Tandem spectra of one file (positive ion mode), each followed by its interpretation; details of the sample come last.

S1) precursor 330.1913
95.0856 : 14 C7H11+
97.0650 : 41 C6H9O+
99.0442 : 25 C5H7O2+
101.0599 : 28 C5H9O2+
109.0650 : 42 C7H9O+
109.1014 : 14 C8H13+
111.0442 : 11 C6H7O2+
111.0807 : 17 C7H11O+
113.0599 : 56 C6H9O2+
115.0756 : 15 C6H11O2+
121.1015 : 15
123.0807 : 43
125.0601 : 13 C7H9O2+
127.0758 : 12 C7H11O2+
137.0965 : 11 C9H13O+
169.0862 : 100 C9H13O3+
185.0813 : 15 C9H13O4+
209.1178 : 11 C12H17O3+
235.1331 : 11 C14H19O3+
253.1437 : 22 C14H21O4+
267.1595 : 17 C15H23O4+
313.1646 : 12 C16H25O6+
Call: Ion formula C16H28NO6+; adduct and structure open. RT = 3.5 min

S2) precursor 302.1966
95.0856 : 29 C7H11+
97.0650 : 61 C6H9O+
99.0442 : 49 C5H7O2+
99.0806 : 29 C6H11O+
101.0599 : 34 C5H9O2+
107.0857 : 20 C8H11+
109.0650 : 56 C7H9O+
109.1015 : 24 C8H13+
111.0443 : 29 C6H7O2+
111.0807 : 36 C7H11O+
113.0599 : 100 C6H9O2+
115.0756 : 27 C6H11O2+
121.1015 : 24
123.0808 : 68
125.0965 : 20 C8H13O+
127.0757 : 20 C7H11O2+
161.1328 : 21 C12H17+
169.0863 : 28 C9H13O3+
221.1540 : 27 C14H21O2+
227.1280 : 43 C12H19O4+
249.1485 : 36 C15H21O3+
267.1594 : 32 C15H23O4+
Call: Ion formula C15H28NO5+; adduct and structure open. RT = 3.5 min

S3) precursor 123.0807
55.0548 : 1 C4H7+
56.9653 : 3
67.0546 : 4 C5H7+
69.0338 : 1 C4H5O+
70.0129 : 1
79.0181 : 11 C5H3O+
79.0545 : 1 C6H7+
81.0701 : 5 C6H9+
83.0605 : 1
84.0446 : 1
88.0233 : 6
93.0700 : 1 C7H9+
95.0856 : 6 C7H11+
96.0444 : 1
96.0890 : 1
97.0649 : 1 C6H9O+
100.0244 : 1
105.0701 : 1 C8H9+
108.0571 : 1
123.0807 : 100
Call: Likely formula C8H10O ([M+H]+, ion C8H11O+). RT = 3.5 min

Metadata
Sample origin: Mus musculus
Mass spectrometer: Q Exactive
Sample: treatment: mono-colonized with Parabacteroides goldsteinii; material: feces
Title: Mono-Colonized GF Reporter Mice
